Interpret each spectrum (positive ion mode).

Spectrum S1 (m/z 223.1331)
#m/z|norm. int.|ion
79.0544|11|C6H7+ (loss of C7H12O3)
91.0543|8|C7H7+ (loss of C6H12O3)
93.0700|17|C7H9+ (loss of C6H10O3)
105.0700|13|C8H9+ (loss of C5H10O3)
107.0493|10|C7H7O+ (loss of C6H12O2)
107.0856|29|C8H11+ (loss of C5H8O3)
117.0700|7|C9H9+ (loss of C4H10O3)
119.0857|9|C9H11+ (loss of C4H8O3)
121.0649|13|C8H9O+ (loss of C5H10O2)
121.1013|32|
131.0857|100|C10H11+ (loss of C3H8O3)
135.0808|6|
135.1169|11|
145.1013|76|C11H13+ (loss of C2H6O3)
147.1171|5|C11H15+ (loss of C2H4O3)
149.0963|84|C10H13O+ (loss of C3H6O2)
163.1119|46|C11H15O+ (loss of C2H4O2)
167.0705|12|C9H11O3+ (loss of C4H8)
173.0965|6|C12H13O+ (loss of CH6O2)
191.1068|29|C12H15O2+ (loss of CH4O)
205.1225|18|C13H17O2+ (loss of H2O)
223.1331|38|precursor
Level 3: related to the [M+H]+ ion of Methyl jasmonate, CCC=CCC1C(=O)CCC1CC(=O)OC, with -H2 (-2.0157 Da). Formula C13H18O3, [M+H]+. Suggests two fewer hydrogens (one more ring or double bond). Treat the relationship as a lead only. Eluted at 519 s.

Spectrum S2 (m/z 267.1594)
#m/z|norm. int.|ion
81.0701|13|C6H9+ (loss of C9H14O4)
97.0649|17|C6H9O+ (loss of C9H14O3)
107.0855|10|C8H11+ (loss of C7H12O4)
109.0649|67|C7H9O+ (loss of C8H14O3)
109.1012|11|C8H13+ (loss of C7H10O4)
119.0857|15|C9H11+ (loss of C6H12O4)
121.1013|31|
123.0444|10|C7H7O2+ (loss of C8H16O2)
123.0805|60|
133.1012|16|
135.0803|10|C9H11O+ (loss of C6H12O3)
139.0754|22|C8H11O2+ (loss of C7H12O2)
145.1013|10|C11H13+ (loss of C4H10O4)
147.1168|11|C11H15+ (loss of C4H8O4)
161.1326|15|C12H17+ (loss of C3H6O4)
163.1123|13|C11H15O+ (loss of C4H8O3)
169.0862|100|C9H13O3+ (loss of C6H10O)
189.1276|15|C13H17O+ (loss of C2H6O3)
193.0865|12|C11H13O3+ (loss of C4H10O)
235.1329|24|C14H19O3+ (loss of CH4O)
253.1428|10|C14H21O4+ (loss of CH2)
267.1566|23|precursor
The ion is C15H23O4+. Confidence 1.00. Eluted at 515 s.

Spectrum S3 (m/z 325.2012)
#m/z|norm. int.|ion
81.0701|8|C6H9+
93.0700|8|C7H9+
97.0650|12|C6H9O+
101.0598|10|C5H9O2+
109.0649|45|C7H9O+
111.0442|7|C6H7O2+
113.0597|7|C6H9O2+
115.0755|13|C6H11O2+
119.0857|10|C9H11+
121.1013|75|
123.0806|100|
135.0806|7|C9H11O+ (loss of C9H18O4)
139.1119|27|C9H15O+ (loss of C9H14O4)
141.0911|9|C8H13O2+ (loss of C10H16O3)
145.1013|23|C11H13+ (loss of C7H16O5)
159.1169|7|C12H15+ (loss of C6H14O5)
161.1328|9|C12H17+ (loss of C6H12O5)
163.1120|38|C11H15O+ (loss of C7H14O4)
169.0862|64|C9H13O3+ (loss of C9H16O2)
185.1327|21|
203.1434|17|C14H19O+ (loss of C4H10O4)
267.1594|55|C15H23O4+ (loss of C3H6O)
The ion is C18H29O5+. Confidence 0.99. Eluted at 514 s.

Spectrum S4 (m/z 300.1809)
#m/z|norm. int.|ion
117.0699|17|C9H9+ (loss of C6H17NO5)
131.0856|32|C10H11+ (loss of C5H15NO5)
159.0806|41|C11H11O+ (loss of C4H15NO4)
177.0912|14|
187.0755|20|C12H11O2+ (loss of C3H15NO3)
191.1068|100|C12H15O2+ (loss of C3H11NO3)
205.0861|5|C12H13O3+ (loss of C3H13NO2)
219.1018|65|C13H15O3+ (loss of C2H11NO2)
247.1697|5|
251.1280|29|C14H19O4+ (loss of CH7NO)
265.1801|4|
Ion C15H26NO5+, likely [M+NH4]+ of C15H22O5; structure open. Confidence 1.00. Eluted at 521 s.

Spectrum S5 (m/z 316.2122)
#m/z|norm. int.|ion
97.0649|24|C6H9O+
139.0755|100|C8H11O2+ (loss of C8H19NO3)
161.1327|11|C12H17+ (loss of C4H13NO5)
165.0912|15|C10H13O2+ (loss of C6H17NO3)
179.1432|12|C12H19O+ (loss of C4H11NO4)
189.0914|9|
189.1277|10|C13H17O+ (loss of C3H13NO4)
197.1538|41|C12H21O2+ (loss of C4H9NO3)
203.1433|20|C14H19O+ (loss of C2H11NO4)
205.1224|21|C13H17O2+ (loss of C3H13NO3)
207.1382|10|C13H19O2+ (loss of C3H11NO3)
221.1181|16|C13H17O3+ (loss of C3H13NO2)
221.1536|21|C14H21O2+ (loss of C2H9NO3)
225.1123|12|
231.1383|12|C15H19O2+ (loss of CH11NO3)
235.0966|11|
239.1645|38|C14H23O3+ (loss of C2H7NO2)
249.1127|12|
249.1489|23|C15H21O3+ (loss of CH9NO2)
267.1234|22|
267.1596|50|C15H23O4+ (loss of CH7NO)
285.1702|18|C15H25O5+ (loss of CH5N)
Ion C16H30NO5+, likely [M+NH4]+ of C16H26O5; structure open. Confidence 0.97. Eluted at 509 s.

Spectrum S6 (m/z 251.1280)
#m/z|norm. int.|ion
91.0543|4|C7H7+ (loss of C7H12O4)
117.0700|42|C9H9+ (loss of C5H10O4)
131.0857|76|C10H11+ (loss of C4H8O4)
145.0650|6|C10H9O+ (loss of C4H10O3)
159.0807|66|C11H11O+ (loss of C3H8O3)
177.0913|17|C11H13O2+ (loss of C3H6O2)
187.0756|22|C12H11O2+ (loss of C2H8O2)
191.1069|100|C12H15O2+ (loss of C2H4O2)
205.0863|5|C12H13O3+ (loss of C2H6O)
219.1020|34|C13H15O3+ (loss of CH4O)
251.1284|5|precursor
The ion is C14H19O4+. Confidence 1.00. Eluted at 523 s.

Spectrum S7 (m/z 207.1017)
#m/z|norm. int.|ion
91.0543|6|C7H7+ (loss of C5H8O3)
105.0700|7|C8H9+ (loss of C4H6O3)
119.0858|9|C9H11+ (loss of C3H4O3)
133.0650|8|C9H9O+ (loss of C3H6O2)
133.1013|13|
147.0806|100|C10H11O+ (loss of C2H4O2)
147.1171|7|
161.0965|5|C11H13O+ (loss of CH2O2)
175.0754|4|C11H11O2+ (loss of CH4O)
207.1016|33|precursor
The ion is C12H15O3+. Confidence 1.00. Eluted at 521 s.

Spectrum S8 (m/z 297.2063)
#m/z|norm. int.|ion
81.0702|47|C6H9+
93.0701|55|C7H9+
95.0856|73|C7H11+
97.0649|48|C6H9O+
107.0858|58|C8H11+ (loss of C9H18O4)
109.1014|100|C8H13+ (loss of C9H16O4)
119.0858|56|C9H11+ (loss of C8H18O4)
121.1013|62|
123.0807|78|
133.1011|56|
137.0965|63|C9H13O+ (loss of C8H16O3)
145.1013|73|C11H13+ (loss of C6H16O4)
159.1169|67|C12H15+ (loss of C5H14O4)
173.1324|56|
175.1480|48|C13H19+ (loss of C4H10O4)
187.1120|53|
201.1638|69|C15H21+ (loss of C2H8O4)
219.1382|90|C14H19O2+ (loss of C3H10O2)
247.1330|51|
247.1698|97|C16H23O2+ (loss of CH6O2)
261.1865|51|
279.1962|65|C17H27O3+ (loss of H2O)
Tentative composition C17H29O4+. Confidence 0.84. Eluted at 510 s.

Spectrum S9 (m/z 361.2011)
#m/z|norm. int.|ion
79.0544|5|C6H7+
81.0702|7|C6H9+
95.0857|6|C7H11+
99.0441|6|C5H7O2+
105.0701|6|C8H9+
109.0648|7|C7H9O+
109.1011|5|C8H13+
121.1011|5|
123.0807|7|
127.0391|93|C6H7O3+
131.0854|6|C10H11+
149.0602|6|C9H9O2+
151.0753|6|C9H11O2+
159.1169|10|C12H15+
227.1064|5|C15H15O2+ (loss of C6H14O3)
255.1029|6|
269.1541|18|C18H21O2+ (loss of C3H8O3)
273.1130|12|C16H17O4+ (loss of C5H12O)
311.1659|7|
329.1751|26|C20H25O4+ (loss of CH4O)
343.1906|6|C21H27O4+ (loss of H2O)
361.2006|100|precursor
Ion C21H29O5+, likely [M+H]+ of C21H28O5; structure open. Confidence 0.76. Eluted at 518 s.

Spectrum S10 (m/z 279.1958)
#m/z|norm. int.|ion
81.0702|35|C6H9+ (loss of C11H18O3)
95.0856|40|C7H11+ (loss of C10H16O3)
107.0857|23|C8H11+ (loss of C9H16O3)
109.0650|23|C7H9O+ (loss of C10H18O2)
119.0858|30|C9H11+ (loss of C8H16O3)
121.1015|27|
123.0806|88|
131.0858|25|C10H11+ (loss of C7H16O3)
133.1012|22|
135.0807|22|C9H11O+ (loss of C8H16O2)
145.1014|25|C11H13+ (loss of C6H14O3)
149.0236|73|
149.0963|27|C10H13O+ (loss of C7H14O2)
151.1119|21|C10H15O+ (loss of C7H12O2)
159.1172|29|C12H15+ (loss of C5H12O3)
161.0965|23|C11H13O+ (loss of C6H14O2)
163.1118|22|C11H15O+ (loss of C6H12O2)
173.1328|24|C13H17+ (loss of C4H10O3)
229.1588|23|C16H21O+ (loss of CH6O2)
247.1700|27|C16H23O2+ (loss of CH4O)
261.1494|21|
279.1964|100|precursor
The ion is C17H27O3+. Confidence 0.98. Eluted at 508 s.

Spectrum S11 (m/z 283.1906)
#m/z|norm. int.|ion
95.0857|10|C7H11+ (loss of C9H16O4)
109.1014|68|C8H13+ (loss of C8H14O4)
111.0806|20|C7H11O+ (loss of C9H16O3)
119.0857|5|C9H11+ (loss of C7H16O4)
121.1013|6|
135.1170|6|C10H15+ (loss of C6H12O4)
137.0963|57|C9H13O+ (loss of C7H14O3)
151.1119|4|C10H15O+ (loss of C6H12O3)
155.1068|29|C9H15O2+ (loss of C7H12O2)
159.1171|4|
161.1326|5|C12H17+ (loss of C4H10O4)
163.1483|8|C12H19+ (loss of C4H8O4)
173.1327|6|C13H17+ (loss of C3H10O4)
201.1641|7|C15H21+ (loss of CH6O4)
211.1485|13|C16H19+ (loss of H8O4)
219.1747|63|C15H23O+ (loss of CH2O2 + H2O)
229.1591|27|C16H21O+ (loss of 3 H2O)
237.1853|46|C15H25O2+ (loss of CH2O2)
247.1697|100|C16H23O2+ (loss of 2 H2O)
265.1802|58|C16H25O3+ (loss of H2O)
283.1919|13|precursor
The ion is C16H27O4+. Confidence 0.99. Eluted at 512 s.

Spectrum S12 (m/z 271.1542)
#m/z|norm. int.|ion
93.0701|8|C7H9+ (loss of C7H14O5)
97.0650|6|C6H9O+ (loss of C8H14O4)
109.1014|7|C8H13+ (loss of C6H10O5)
119.0858|13|C9H11+ (loss of C5H12O5)
121.1014|7|
133.1013|22|
137.0600|23|C8H9O2+ (loss of C6H14O3)
137.0961|7|C9H13O+ (loss of C5H10O4)
147.0807|14|C10H11O+ (loss of C4H12O4)
151.1122|12|C10H15O+ (loss of C4H8O4)
153.0549|12|C8H9O3+ (loss of C6H14O2)
161.0964|15|C11H13O+ (loss of C3H10O4)
165.0550|62|
165.0916|7|C10H13O2+ (loss of C4H10O3)
171.0655|14|C8H11O4+ (loss of C6H12O)
179.1069|32|C11H15O2+ (loss of C3H8O3)
189.0915|9|C12H13O2+ (loss of C2H10O3)
193.1227|12|C12H17O2+ (loss of C2H6O3)
201.0464|9|
207.1019|100|C12H15O3+ (loss of C2H8O2)
211.1328|19|C12H19O3+ (loss of C2H4O2)
239.1282|26|C13H19O4+ (loss of CH4O)
Ion C14H23O5+, likely [M+H]+ of C14H22O5; structure open. Confidence 0.97. Eluted at 520 s.

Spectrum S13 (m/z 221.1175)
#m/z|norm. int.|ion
91.0545|20|C7H7+ (loss of C6H10O3)
105.0700|27|C8H9+ (loss of C5H8O3)
107.0856|12|C8H11+ (loss of C5H6O3)
119.0857|47|C9H11+ (loss of C4H6O3)
121.1012|22|
123.0805|26|
129.0701|12|C10H9+ (loss of C3H8O3)
133.0651|18|C9H9O+ (loss of C4H8O2)
133.1013|53|
137.0599|16|C8H9O2+ (loss of C5H8O)
143.0859|34|C11H11+ (loss of C2H6O3)
147.0806|70|C10H11O+ (loss of C3H6O2)
161.0963|100|C11H13O+ (loss of C2H4O2)
161.1325|26|
163.1121|18|C11H15O+ (loss of C2H2O2)
175.1483|19|
179.1068|12|C11H15O2+ (loss of C2H2O)
179.1432|11|
189.0912|82|C12H13O2+ (loss of CH4O)
203.1065|15|C13H15O2+ (loss of H2O)
203.1436|12|
221.1173|74|precursor
The ion is C13H17O3+. Confidence 1.00. Eluted at 510 s.

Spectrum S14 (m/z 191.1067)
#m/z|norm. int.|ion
91.0543|13|C7H7+ (loss of C5H8O2)
93.0702|7|C7H9+ (loss of C5H6O2)
105.0700|10|C8H9+ (loss of C4H6O2)
105.9629|6|
107.0858|11|C8H11+ (loss of C4H4O2)
117.0701|52|C9H9+ (loss of C3H6O2)
119.0856|6|C9H11+ (loss of C3H4O2)
121.0649|10|C8H9O+ (loss of C4H6O)
121.1015|10|
131.0857|100|C10H11+ (loss of C2H4O2)
133.1016|7|
135.0807|10|C9H11O+ (loss of C3H4O)
135.1170|8|C10H15+ (loss of C2O2)
145.1014|20|C11H13+ (loss of CH2O2)
147.0803|9|C10H11O+ (loss of C2H4O)
149.0599|13|C9H9O2+ (loss of C3H6)
149.0963|46|C10H13O+ (loss of C2H2O)
159.0808|20|C11H11O+ (loss of CH4O)
163.1121|33|C11H15O+ (loss of CO)
173.0964|11|C12H13O+ (loss of H2O)
173.1329|7|
191.1068|99|precursor
The ion is C12H15O2+. Confidence 1.00. Eluted at 513 s.

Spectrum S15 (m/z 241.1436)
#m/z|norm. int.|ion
93.0700|11|C7H9+ (loss of C6H12O4)
107.0857|22|C8H11+ (loss of C5H10O4)
109.0649|10|C7H9O+ (loss of C6H12O3)
121.1013|57|
123.0806|15|
131.0857|24|C10H11+ (loss of C3H10O4)
135.0806|23|C9H11O+ (loss of C4H10O3)
135.1169|40|
137.0963|12|C9H13O+ (loss of C4H8O3)
139.0754|7|C8H11O2+ (loss of C5H10O2)
139.1118|10|C9H15O+ (loss of C4H6O3)
145.1014|26|
149.0963|56|C10H13O+ (loss of C3H8O3)
163.1120|93|C11H15O+ (loss of C2H6O3)
167.0706|58|C9H11O3+ (loss of C4H10O)
167.1069|100|C10H15O2+ (loss of C3H6O2)
173.0962|7|
181.1225|59|C11H17O2+ (loss of C2H4O2)
191.1069|46|C12H15O2+ (loss of CH6O2)
205.1225|11|C13H17O2+ (loss of 2 H2O)
209.1176|22|C12H17O3+ (loss of CH4O)
223.1331|16|C13H19O3+ (loss of H2O)
Level 3: related to the [M+H]+ ion of Methyl jasmonate, CCC=CCC1C(=O)CCC1CC(=O)OC, with +O (+15.9949 Da). Likely C13H20O4, observed as [M+H]+. The formula is firmer than the structure. Eluted at 513 s.

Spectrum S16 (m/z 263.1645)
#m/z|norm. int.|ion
81.0702|3|C6H9+ (loss of C10H14O3)
105.0700|4|C8H9+ (loss of C8H14O3)
107.0856|3|C8H11+ (loss of C8H12O3)
119.0857|10|C9H11+ (loss of C7H12O3)
123.0806|4|
133.1015|6|
135.0807|6|C9H11O+ (loss of C7H12O2)
143.0859|6|C11H11+ (loss of C5H12O3)
147.0806|11|C10H11O+ (loss of C6H12O2)
157.1015|4|C12H13+ (loss of C4H10O3)
159.1172|4|C12H15+ (loss of C4H8O3)
161.0964|9|C11H13O+ (loss of C5H10O2)
161.1327|4|C12H17+ (loss of C4H6O3)
179.1075|3|
185.1326|9|C14H17+ (loss of C2H6O3)
189.0913|7|C12H13O2+ (loss of C4H10O)
189.1274|7|C13H17O+ (loss of C3H6O2)
203.1078|4|C13H15O2+ (loss of C3H8O)
203.1434|14|C14H19O+ (loss of C2H4O2)
207.1017|7|
245.1539|8|C16H21O2+ (loss of H2O)
263.1646|100|precursor
Level 3: related to the [M+H]+ ion of Damsin, C=C1C(=O)OC2C1CCC(C)C1CCC(=O)C12C, with +CH2 (+14.0157 Da). Likely C16H22O3, observed as [M+H]+. Treat the relationship as a lead only. Eluted at 509 s.

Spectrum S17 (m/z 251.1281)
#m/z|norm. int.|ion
117.0700|40|C9H9+ (loss of C5H10O4)
131.0856|75|C10H11+ (loss of C4H8O4)
145.0649|6|C10H9O+ (loss of C4H10O3)
159.0806|65|C11H11O+ (loss of C3H8O3)
177.0912|16|C11H13O2+ (loss of C3H6O2)
187.0755|22|C12H11O2+ (loss of C2H8O2)
191.1068|100|C12H15O2+ (loss of C2H4O2)
205.0862|5|C12H13O3+ (loss of C2H6O)
219.1019|35|C13H15O3+ (loss of CH4O)
251.1279|4|precursor
The ion is C14H19O4+. Confidence 1.00. Eluted at 512 s.

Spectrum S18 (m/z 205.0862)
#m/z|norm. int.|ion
91.0544|7|C7H7+ (loss of C5H6O3)
93.0700|8|C7H9+ (loss of C5H4O3)
103.0544|17|C8H7+ (loss of C4H6O3)
107.0855|6|C8H11+ (loss of C4H2O3)
115.0543|7|C9H7+ (loss of C3H6O3)
117.0701|48|C9H9+ (loss of C3H4O3)
121.1011|6|
131.0493|20|C9H7O+ (loss of C3H6O2)
131.0857|28|C10H11+ (loss of C2H2O3)
135.0808|15|C9H11O+ (loss of C3H2O2)
135.1170|5|
145.0650|100|C10H9O+ (loss of C2H4O2)
145.1014|32|
147.0803|10|C10H11O+ (loss of C2H2O2)
149.0961|9|C10H13O+ (loss of C2O2)
159.0807|7|C11H11O+ (loss of CH2O2)
159.1170|13|
163.0759|6|C10H11O2+ (loss of C2H2O)
173.0600|47|C11H9O2+ (loss of CH4O)
177.0918|12|C11H13O2+ (loss of CO)
187.1117|14|
205.0857|59|precursor
The ion is C12H13O3+. Confidence 1.00. Eluted at 511 s.

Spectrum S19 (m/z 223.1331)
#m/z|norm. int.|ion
79.0545|18|C6H7+ (loss of C7H12O3)
91.0543|10|C7H7+ (loss of C6H12O3)
93.0700|25|C7H9+ (loss of C6H10O3)
105.0700|17|C8H9+ (loss of C5H10O3)
107.0493|12|C7H7O+ (loss of C6H12O2)
107.0857|34|C8H11+ (loss of C5H8O3)
117.0700|7|C9H9+ (loss of C4H10O3)
119.0857|9|C9H11+ (loss of C4H8O3)
121.0649|19|C8H9O+ (loss of C5H10O2)
121.1013|42|
131.0857|100|C10H11+ (loss of C3H8O3)
135.1169|11|
145.1014|85|C11H13+ (loss of C2H6O3)
147.0805|6|C10H11O+ (loss of C3H8O2)
149.0603|5|C9H9O2+ (loss of C4H10O)
149.0963|100|C10H13O+ (loss of C3H6O2)
163.1119|52|C11H15O+ (loss of C2H4O2)
167.0705|10|C9H11O3+ (loss of C4H8)
173.0964|7|C12H13O+ (loss of CH6O2)
191.1068|30|C12H15O2+ (loss of CH4O)
205.1226|20|C13H17O2+ (loss of H2O)
223.1331|28|precursor
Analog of Methyl jasmonate (CCC=CCC1C(=O)CCC1CC(=O)OC); mass difference -2.0157, -H2. Likely C13H18O3, observed as [M+H]+. Probably two fewer hydrogens (one more ring or double bond); the site is not known. The scaffold is a hypothesis. Possibly an in-source product of S15. Eluted at 513 s.

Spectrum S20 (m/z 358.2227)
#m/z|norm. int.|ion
81.0701|6|C6H9+
95.0856|6|C7H11+
97.0650|20|C6H9O+
109.0650|33|C7H9O+
109.1014|9|C8H13+
111.0442|6|C6H7O2+
111.0806|7|C7H11O+
113.0601|5|C6H9O2+
115.0753|6|C6H11O2+
121.1013|6|
123.0806|12|
129.0911|24|C7H13O2+
137.0963|10|C9H13O+
139.0755|100|C8H11O2+
157.0862|43|C8H13O3+
159.1169|6|C12H15+ (loss of C6H17NO6)
169.0862|67|C9H13O3+ (loss of C9H19NO3)
179.1068|16|C11H15O2+ (loss of C7H17NO4)
291.1595|5|C17H23O4+ (loss of CH9NO2)
305.1756|10|C18H25O4+ (loss of 2 H2O + NH3)
323.1859|15|C18H27O5+ (loss of H2O + NH3)
341.1968|11|C18H29O6+ (loss of NH3)
Ion C18H32NO6+, likely [M+NH4]+ of C18H28O6; structure open. Confidence 0.97. Eluted at 515 s.

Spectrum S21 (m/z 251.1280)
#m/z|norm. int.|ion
83.0858|12|C6H11+ (loss of C8H8O4)
107.0856|6|C8H11+ (loss of C6H8O4)
111.0442|10|C6H7O2+ (loss of C8H12O2)
117.0700|38|C9H9+ (loss of C5H10O4)
121.1013|6|
123.0806|8|
125.0964|5|C8H13O+ (loss of C6H6O3)
131.0857|73|C10H11+ (loss of C4H8O4)
145.0649|7|C10H9O+ (loss of C4H10O3)
147.1171|5|C11H15+ (loss of C3H4O4)
159.0807|66|C11H11O+ (loss of C3H8O3)
159.1166|5|C12H15+ (loss of C2H4O4)
173.1328|5|C13H17+ (loss of CH2O4)
177.0912|22|C11H13O2+ (loss of C3H6O2)
187.0755|22|C12H11O2+ (loss of C2H8O2)
191.1069|100|C12H15O2+ (loss of C2H4O2)
191.1427|8|
205.0861|5|C12H13O3+ (loss of C2H6O)
209.1537|6|
219.1019|46|C13H15O3+ (loss of CH4O)
233.1537|6|
251.1279|11|precursor
The ion is C14H19O4+. Confidence 1.00. Eluted at 517 s.

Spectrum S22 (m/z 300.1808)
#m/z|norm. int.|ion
109.1013|9|C8H13+ (loss of C7H13NO5)
117.0700|18|C9H9+ (loss of C6H17NO5)
131.0857|35|C10H11+ (loss of C5H15NO5)
137.0962|7|C9H13O+ (loss of C6H13NO4)
155.1068|5|C9H15O2+ (loss of C6H11NO3)
159.0806|43|C11H11O+ (loss of C4H15NO4)
177.0912|14|
187.0756|20|C12H11O2+ (loss of C3H15NO3)
191.1068|100|C12H15O2+ (loss of C3H11NO3)
205.0861|5|C12H13O3+ (loss of C3H13NO2)
219.1019|64|C13H15O3+ (loss of C2H11NO2)
219.1744|11|
237.1852|12|
247.1696|17|
251.1281|25|C14H19O4+ (loss of CH7NO)
265.1801|16|
283.1907|11|
Ion C15H26NO5+, likely [M+NH4]+ of C15H22O5; structure open. Confidence 1.00. Eluted at 512 s.

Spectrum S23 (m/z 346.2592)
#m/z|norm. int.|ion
79.0545|25|C6H7+
83.0857|35|C6H11+
85.0650|26|C5H9O+
93.0700|57|C7H9+
107.0856|38|C8H11+
111.0442|26|C6H7O2+
111.0806|22|C7H11O+
113.0598|72|C6H9O2+
121.1013|27|
131.0706|28|C6H11O3+
131.0855|25|C10H11+
135.0805|82|C9H11O+
145.0860|100|C7H13O3+
145.1011|24|C11H13+
153.0912|45|C9H13O2+ (loss of C9H23NO3)
163.1118|25|C11H15O+ (loss of C7H21NO4)
187.1482|25|C14H19+ (loss of C4H17NO5)
201.1639|36|C15H21+ (loss of C3H15NO5)
229.1589|51|C16H21O+ (loss of C2H15NO4)
247.1696|43|C16H23O2+ (loss of C2H13NO3)
261.1853|37|C17H25O2+ (loss of CH11NO3)
279.1956|31|C17H27O3+ (loss of CH9NO2)
The ion is C18H36NO5+. Confidence 0.98. Eluted at 514 s.

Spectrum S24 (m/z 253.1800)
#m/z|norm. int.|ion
83.0858|25|C6H11+ (loss of C9H14O3)
95.0856|27|C7H11+ (loss of C8H14O3)
107.0856|58|C8H11+ (loss of C7H14O3)
109.1013|62|C8H13+ (loss of C7H12O3)
111.0806|21|C7H11O+ (loss of C8H14O2)
113.0598|31|C6H9O2+ (loss of C9H16O)
119.0857|62|C9H11+ (loss of C6H14O3)
121.1013|47|
123.1170|41|C9H15+ (loss of C6H10O3)
125.0963|100|C8H13O+ (loss of C7H12O2)
133.1013|36|
137.0963|67|C9H13O+ (loss of C6H12O2)
149.1328|23|C11H17+ (loss of C4H8O3)
155.1068|67|C9H15O2+ (loss of C6H10O)
159.1170|25|C12H15+ (loss of C3H10O3)
175.1483|51|C13H19+ (loss of C2H6O3)
177.1276|48|C12H17O+ (loss of C3H8O2)
189.1639|30|C14H21+ (loss of CH2O2 + H2O)
193.1589|78|C13H21O+ (loss of C2H4O2)
195.1381|20|C12H19O2+ (loss of C3H6O)
217.1591|28|C15H21O+ (loss of 2 H2O)
235.1696|46|C15H23O2+ (loss of H2O)
The ion is C15H25O3+. Confidence 1.00. Eluted at 520 s.

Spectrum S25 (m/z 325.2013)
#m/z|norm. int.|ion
81.0701|10|C6H9+
97.0650|10|C6H9O+
99.0806|7|C6H11O+
101.0598|12|C5H9O2+
109.0650|59|C7H9O+
109.1015|7|C8H13+
111.0442|7|C6H7O2+
113.0600|7|C6H9O2+
119.0857|8|C9H11+
121.1013|71|
123.0806|91|
139.1119|30|C9H15O+ (loss of C9H14O4)
141.0912|13|C8H13O2+ (loss of C10H16O3)
145.1014|10|C11H13+ (loss of C7H16O5)
159.1171|7|C12H15+ (loss of C6H14O5)
161.1326|9|C12H17+ (loss of C6H12O5)
163.1119|31|C11H15O+ (loss of C7H14O4)
169.0862|100|C9H13O3+ (loss of C9H16O2)
185.1327|22|
203.1432|14|C14H19O+ (loss of C4H10O4)
213.1275|9|C15H17O+ (loss of C3H12O4)
267.1595|57|C15H23O4+ (loss of C3H6O)
The ion is C18H29O5+. Confidence 0.99. Eluted at 508 s.

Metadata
Species: Pseudo-nitzschia cuspidata
Instrument: Q Exactive
Method: Q Exactive
Treatment: jasmonic acid
Data set: 220420 PcuspJA EnvMetabOrbi
MassIVE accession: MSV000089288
